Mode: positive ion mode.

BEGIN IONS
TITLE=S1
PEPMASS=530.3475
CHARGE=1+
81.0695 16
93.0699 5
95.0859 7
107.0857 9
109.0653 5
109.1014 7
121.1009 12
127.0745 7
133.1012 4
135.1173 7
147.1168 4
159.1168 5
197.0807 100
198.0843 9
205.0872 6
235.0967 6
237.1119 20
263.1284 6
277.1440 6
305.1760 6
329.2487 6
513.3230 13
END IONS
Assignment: C31H48NO6+; most likely C31H44O6 as [M+NH4]+. No structure assigned. Observed at 870 s.
Assigned peaks: 513.3230 = C31H45O6+ loss of NH3; 329.2487 = C22H33O2+; 277.1440 = C16H21O4+; 263.1284 = C15H19O4+; 237.1119 = C13H17O4+; 235.0967 = C13H15O4+; 197.0807 = C10H13O4+; 159.1168 = C12H15+; 147.1168 = C11H15+; 135.1173 = C10H15+; 133.1012 = C10H13+; 127.0745 = C7H11O2+; 121.1009 = C9H13+; 109.1014 = C8H13+; 109.0653 = C7H9O+; 107.0857 = C8H11+; 95.0859 = C7H11+; 93.0699 = C7H9+; 81.0695 = C6H9+

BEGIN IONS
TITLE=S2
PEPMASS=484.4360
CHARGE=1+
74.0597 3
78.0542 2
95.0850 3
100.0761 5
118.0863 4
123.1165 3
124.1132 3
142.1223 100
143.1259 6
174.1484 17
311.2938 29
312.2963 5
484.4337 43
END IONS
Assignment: Ion formula probably C29H58NO4+. Class: Fatty Acyls. Observed at 1157 s.
Assigned peaks: 484.4337 = C29H58NO4+ (precursor); 311.2938 = C20H39O2+ loss of C9H19NO2; 174.1484 = C9H20NO2+; 142.1223 = C8H16NO+; 100.0761 = C5H10NO+

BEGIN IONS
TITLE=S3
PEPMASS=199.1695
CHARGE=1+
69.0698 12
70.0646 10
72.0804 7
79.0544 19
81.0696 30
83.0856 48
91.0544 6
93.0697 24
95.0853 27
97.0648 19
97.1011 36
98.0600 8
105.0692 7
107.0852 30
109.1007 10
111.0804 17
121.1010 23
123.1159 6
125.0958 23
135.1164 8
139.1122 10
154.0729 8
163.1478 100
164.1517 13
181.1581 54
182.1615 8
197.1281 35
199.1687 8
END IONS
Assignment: Precursor ion composition C12H23O2+; no structure assigned. Observed at 669 s.
Assigned peaks: 199.1687 = C12H23O2+ (precursor); 181.1581 = C12H21O+ loss of H2O; 163.1478 = C12H19+ loss of 2 H2O; 139.1122 = C9H15O+ loss of C3H8O; 135.1164 = C10H15+ loss of C2H8O2; 125.0958 = C8H13O+ loss of C4H10O; 123.1159 = C9H15+ loss of C3H8O2; 121.1010 = C9H13+ loss of C3H10O2; 111.0804 = C7H11O+ loss of C5H12O; 109.1007 = C8H13+ loss of C4H10O2; 107.0852 = C8H11+ loss of C4H12O2; 105.0692 = C8H9+ loss of C4H14O2; 97.1011 = C7H13+ loss of C5H10O2; 97.0648 = C6H9O+ loss of C6H14O; 95.0853 = C7H11+ loss of C5H12O2; 93.0697 = C7H9+ loss of C5H14O2; 91.0544 = C7H7+ loss of C5H16O2; 83.0856 = C6H11+ loss of C6H12O2; 81.0696 = C6H9+ loss of C6H14O2; 79.0544 = C6H7+ loss of C6H16O2; 69.0698 = C5H9+ loss of C7H14O2

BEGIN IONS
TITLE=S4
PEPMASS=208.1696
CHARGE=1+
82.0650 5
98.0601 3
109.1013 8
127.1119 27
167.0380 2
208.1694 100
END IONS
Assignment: Composition C13H22NO+; not identified further. Observed at 618 s.
Assigned peaks: 208.1694 = C13H22NO+ (precursor); 127.1119 = C8H15O+ loss of C5H7N; 109.1013 = C8H13+ loss of C5H9NO; 98.0601 = C5H8NO+ loss of C8H14; 82.0650 = C5H8N+ loss of C8H14O

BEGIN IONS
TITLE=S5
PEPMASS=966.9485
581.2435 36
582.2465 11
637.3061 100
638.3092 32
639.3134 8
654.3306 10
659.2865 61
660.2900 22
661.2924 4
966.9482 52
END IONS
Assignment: No annotation. Observed at 924 s.

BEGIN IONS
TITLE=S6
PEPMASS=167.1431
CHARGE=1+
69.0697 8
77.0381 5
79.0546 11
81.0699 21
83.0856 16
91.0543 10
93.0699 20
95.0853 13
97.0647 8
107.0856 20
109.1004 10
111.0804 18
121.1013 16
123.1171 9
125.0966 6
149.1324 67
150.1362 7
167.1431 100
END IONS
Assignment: Composition C11H19O+; not identified further. Observed at 610 s.
Assigned peaks: 167.1431 = C11H19O+ (precursor); 149.1324 = C11H17+ loss of H2O; 125.0966 = C8H13O+ loss of C3H6; 123.1171 = C9H15+ loss of C2H4O; 121.1013 = C9H13+ loss of C2H6O; 111.0804 = C7H11O+ loss of C4H8; 109.1004 = C8H13+ loss of C3H6O; 107.0856 = C8H11+ loss of C3H8O; 97.0647 = C6H9O+ loss of C5H10; 95.0853 = C7H11+ loss of C4H8O; 93.0699 = C7H9+ loss of C4H10O; 91.0543 = C7H7+ loss of C4H12O; 83.0856 = C6H11+ loss of C5H8O; 81.0699 = C6H9+ loss of C5H10O; 79.0546 = C6H7+ loss of C5H12O; 77.0381 = C6H5+ loss of C5H14O; 69.0697 = C5H9+ loss of C6H10O

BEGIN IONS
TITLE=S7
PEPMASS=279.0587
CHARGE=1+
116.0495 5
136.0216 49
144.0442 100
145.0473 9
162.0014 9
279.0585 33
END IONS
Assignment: C16H11N2OS+; most likely C16H10N2OS as [M+H]+. No structure assigned. Observed at 622 s.
Ranked candidates for C16H10N2OS [M+H]+: O=C(c1nc2ccccc2s1)c1c[nH]c2ccccc12 (in silico): 0.21; none of these: 0.79
Assigned peaks: 279.0585 = C16H11N2OS+ (precursor); 144.0442 = C9H6NO+ loss of C7H5NS; 136.0216 = C7H6NS+ loss of C9H5NO; 116.0495 = C8H6N+ loss of C8H5NOS

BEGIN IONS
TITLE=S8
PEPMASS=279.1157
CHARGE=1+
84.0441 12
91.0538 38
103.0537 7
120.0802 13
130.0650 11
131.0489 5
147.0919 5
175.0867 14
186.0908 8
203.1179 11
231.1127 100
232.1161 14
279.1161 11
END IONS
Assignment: C14H19N2O2S+; most likely C14H18N2O2S as [M+H]+. No structure assigned. Observed at 288 s.
Ranked candidates for C14H18N2O2S [M+H]+: 3-benzyl-6-(2-methylsulfanylethyl)piperazine-2,5-dione, CSCCC1NC(=O)C(Cc2ccccc2)NC1=O (in silico): 0.21; none of these: 0.79
Assigned peaks: 279.1161 = C14H19N2O2S+ (precursor); 231.1127 = C13H15N2O2+ loss of CH4S; 203.1179 = C12H15N2O+ loss of C2H4OS; 186.0908 = C12H12NO+ loss of C2H7NOS; 175.0867 = C10H11N2O+ loss of C4H8OS; 147.0919 = C9H11N2+ loss of C5H8O2S; 131.0489 = C9H7O+ loss of C5H12N2OS; 130.0650 = C9H8N+ loss of C5H11NO2S; 120.0802 = C8H10N+ loss of C6H9NO2S; 103.0537 = C8H7+ loss of C6H12N2O2S; 91.0538 = C7H7+ loss of C7H12N2O2S; 84.0441 = C4H6NO+ loss of C10H13NOS

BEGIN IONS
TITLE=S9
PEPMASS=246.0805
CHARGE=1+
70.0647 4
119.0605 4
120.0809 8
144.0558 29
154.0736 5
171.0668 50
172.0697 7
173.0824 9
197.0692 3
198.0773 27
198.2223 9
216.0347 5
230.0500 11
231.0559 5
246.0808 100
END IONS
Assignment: C11H12N5S+; most likely C11H11N5S as [M+H]+. No structure assigned. Observed at 524 s.
Assigned peaks: 246.0808 = C11H12N5S+ (precursor); 230.0500 = C10H8N5S+ loss of CH4; 216.0347 = C9H6N5S+ loss of C2H6; 198.0773 = C10H8N5+ loss of CH4S; 173.0824 = C9H9N4+ loss of C2H3NS; 171.0668 = C9H7N4+ loss of C2H5NS; 144.0558 = C8H6N3+ loss of C3H6N2S; 120.0809 = C8H10N+ loss of C3H2N4S; 119.0605 = C7H7N2+ loss of C4H5N3S; 70.0647 = C4H8N+ loss of C7H4N4S

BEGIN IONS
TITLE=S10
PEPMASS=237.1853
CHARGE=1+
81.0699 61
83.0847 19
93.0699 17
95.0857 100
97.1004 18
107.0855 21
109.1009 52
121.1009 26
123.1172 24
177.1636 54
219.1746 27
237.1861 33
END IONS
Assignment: Composition C15H25O2+; not identified further. Observed at 595 s.
Assigned peaks: 237.1861 = C15H25O2+ (precursor); 219.1746 = C15H23O+ loss of H2O; 177.1636 = C13H21+ loss of C2H4O2; 123.1172 = C9H15+ loss of C6H10O2; 121.1009 = C9H13+ loss of C6H12O2; 109.1009 = C8H13+ loss of C7H12O2; 107.0855 = C8H11+ loss of C7H14O2; 97.1004 = C7H13+ loss of C8H12O2; 95.0857 = C7H11+ loss of C8H14O2; 93.0699 = C7H9+ loss of C8H16O2; 83.0847 = C6H11+ loss of C9H14O2; 81.0699 = C6H9+ loss of C9H16O2

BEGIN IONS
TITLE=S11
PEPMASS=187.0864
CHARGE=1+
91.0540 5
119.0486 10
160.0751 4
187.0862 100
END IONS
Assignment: C11H11N2O+; most likely C11H10N2O as [M+H]+. No structure assigned. Observed at 295 s.
Ranked candidates for C11H10N2O [M+H]+: 4,5-dihydro-1H-benzo[g]indazol-7-ol, Oc1ccc2c(c1)CCc1cn[nH]c1-2: 0.07; 4,5-dihydro-1H-benzo[g]indazol-8-ol, Oc1ccc2c(c1)-c1[nH]ncc1CC2: 0.04; none of these: 0.89
Assigned peaks: 187.0862 = C11H11N2O+ (precursor); 160.0751 = C10H10NO+ loss of HCN; 119.0486 = C8H7O+ loss of C3H4N2; 91.0540 = C7H7+ loss of C4H4N2O

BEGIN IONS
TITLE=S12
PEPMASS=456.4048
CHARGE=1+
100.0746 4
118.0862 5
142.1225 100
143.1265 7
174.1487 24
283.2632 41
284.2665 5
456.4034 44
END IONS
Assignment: Ion formula probably C27H54NO4+. Observed at 1083 s.
Assigned peaks: 456.4034 = C27H54NO4+ (precursor); 283.2632 = C18H35O2+ loss of C9H19NO2; 174.1487 = C9H20NO2+; 142.1225 = C8H16NO+; 118.0862 = C5H12NO2+

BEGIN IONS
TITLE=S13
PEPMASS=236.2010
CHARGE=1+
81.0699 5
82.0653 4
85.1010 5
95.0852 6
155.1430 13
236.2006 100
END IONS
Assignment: Composition C15H26NO+; not identified further. Observed at 728 s.
Assigned peaks: 236.2006 = C15H26NO+ (precursor); 155.1430 = C10H19O+ loss of C5H7N; 95.0852 = C7H11+ loss of C8H15NO; 85.1010 = C6H13+ loss of C9H13NO; 82.0653 = C5H8N+ loss of C10H18O; 81.0699 = C6H9+ loss of C9H17NO

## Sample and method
Organism: Burkholderia
Acquired on: impact
Sample: extract: ethyl acetate; time: 48 h; medium: LB
Project: Burkholderia trimethoprim LB
Keywords: Burkholderia, Trimethoprim
MassIVE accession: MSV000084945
